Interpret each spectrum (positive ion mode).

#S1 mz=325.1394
87.044:6[C4H7O2+] 110.061:4[C6H8NO+] 124.076:5[C7H10NO+] 136.076:6[C8H10NO+] 140.071:7[C7H10NO2+] 145.101:5[C11H13+] 173.096:5[C12H13O+] 218.118:7[C13H16NO2+] 220.098:6[C12H14NO3+] 247.108:7[C13H15N2O3+ (C2H6O3 lost)] 261.123:8[C14H17N2O3+ (CH2O2 + H2O lost)] 262.108:11[C14H16NO4+ (CH5NO2 lost)] 263.139:5[C14H19N2O3+ (CH2O3 lost)] 265.118:7[C13H17N2O4+ (C2H4O2 lost)] 265.155:4 275.103:7[C14H15N2O4+ (CH6O2 lost)] 279.134:13[C14H19N2O4+ (CH2O2 lost)] 280.119:8[C14H18NO5+ (CH3NO lost)] 281.150:8[C14H21N2O4+ (CO2 lost)] 289.117:11 290.103:5[C15H16NO5+ (H2O + NH3 lost)] 293.114:16[C14H17N2O5+ (CH4O lost)] 293.152:7 307.092:7 307.129:40[C15H19N2O5+ (H2O lost)] 307.167:8 308.114:18[C15H18NO6+ (NH3 lost)] 325.140:100[C15H21N2O6+ (precursor)]
Interpretation: Composition C15H21N2O6+; not identified further. Confidence 0.99. Eluted at 146 s.

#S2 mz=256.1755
89.060:100[C4H9O2+] 133.086:67[C6H13O3+] 151.097:6[C6H15O4+] 177.112:9[C8H17O4+ (C2H9NO2 lost)] 195.123:5[C8H19O5+ (C2H7NO lost)] 239.149:69[C10H23O6+ (NH3 lost)]
Interpretation: C10H22O6, seen as [M+NH4]+; assigned to pentaethylene glycol, OCCOCCOCCOCCOCCO. Class: Organooxygen compounds. Confidence 0.91. Eluted at 145 s.
Structure candidates for C10H22O6 [M+NH4]+, most likely first: pentaethylene glycol, OCCOCCOCCOCCOCCO, p=0.91 | other, p=0.09

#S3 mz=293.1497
81.034:5[C5H5O+] 83.050:2[C5H7O+] 85.029:6[C4H5O2+] 87.045:5[C4H7O2+] 95.050:3[C6H7O+] 99.045:7[C5H7O2+] 109.029:2[C6H5O2+] 111.044:7[C6H7O2+] 113.060:14[C6H9O2+] 123.044:3[C7H7O2+] 127.040:3[C6H7O3+] 136.076:2[C8H10NO+] 137.060:3[C8H9O2+] 139.039:20[C7H7O3+] 165.055:6[C9H9O3+] 169.050:13[C8H9O4+] 231.112:3[C13H15N2O2+ (C2H6O2 lost)] 233.094:3 233.129:3[C13H17N2O2+ (C2H4O2 lost)] 243.113:3[C14H15N2O2+ (CH6O2 lost)] 247.109:3 247.144:6[C14H19N2O2+ (CH2O2 lost)] 257.129:3[C15H17N2O2+ (2 H2O lost)] 261.089:2 261.124:8[C14H17N2O3+ (CH4O lost)] 275.104:6 275.140:14[C15H19N2O3+ (H2O lost)] 293.151:100[C15H21N2O4+ (precursor)]
Interpretation: Ion formula probably C15H21N2O4+. Confidence 0.89. Eluted at 147 s.

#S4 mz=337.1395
83.050:3[C5H7O+] 85.029:4[C4H5O2+] 99.045:4[C5H7O2+] 111.044:3[C6H7O2+] 127.040:3[C6H7O3+] 173.097:3[C12H13O+] 246.113:3[C14H16NO3+ (C2H5NO3 lost)] 247.144:5[C14H19N2O2+ (C2H2O4 lost)] 259.110:5 261.123:4[C14H17N2O3+ (C2H4O3 lost)] 273.123:5[C15H17N2O3+ (CH2O2 + H2O lost)] 274.108:3[C15H16NO4+ (CH5NO2 lost)] 275.140:6[C15H19N2O3+ (CH2O3 lost)] 277.118:6[C14H17N2O4+ (C2H4O2 lost)] 287.103:3[C15H15N2O4+ (CH6O2 lost)] 287.137:3 291.097:3[C14H15N2O5+ (C2H6O lost)] 291.134:9[C15H19N2O4+ (CH2O2 lost)] 293.151:5[C15H21N2O4+ (CO2 lost)] 301.117:5 305.113:11[C15H17N2O5+ (CH4O lost)] 305.150:5 319.091:4 319.129:25[C16H19N2O5+ (H2O lost)] 319.166:5 320.116:9 320.159:3 337.140:100[C16H21N2O6+ (precursor)]
Interpretation: Ion C16H21N2O6+, likely [M+H]+ of C16H20N2O6; structure open. Confidence 0.75. Eluted at 147 s.

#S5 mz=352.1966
83.050:11[C5H7O+] 84.045:7[C4H6NO+] 85.029:14[C4H5O2+] 87.045:9[C4H7O2+] 88.076:43[C4H10NO+] 96.081:6[C6H10N+] 98.060:17[C5H8NO+] 99.045:7[C5H7O2+] 100.076:7[C5H10NO+] 101.060:6[C5H9O2+] 102.056:10[C4H8NO2+] 111.044:11[C6H7O2+] 112.076:9[C6H10NO+] 114.092:10[C6H12NO+] 124.076:10[C7H10NO+] 130.086:11[C6H12NO2+] 132.102:8[C6H14NO2+] 142.087:16[C7H12NO2+] 144.102:12[C7H14NO2+] 156.102:8[C8H14NO2+] 160.097:83[C7H14NO3+] 174.113:100[C8H16NO3+] 307.128:8 320.129:7 320.170:42[C14H26NO7+ (CH4O lost)] 334.092:8 334.135:16 335.124:19
Interpretation: Ion C15H30NO8+, likely [M+H]+ of C15H29NO8; structure open. Confidence 0.96. Eluted at 148 s.

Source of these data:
Source given for the study: environmental samples
MS platform: Q Exactive
Extract: solid-phase extraction, PPL cartridge
Material: seawater dissolved organic matter
Setting: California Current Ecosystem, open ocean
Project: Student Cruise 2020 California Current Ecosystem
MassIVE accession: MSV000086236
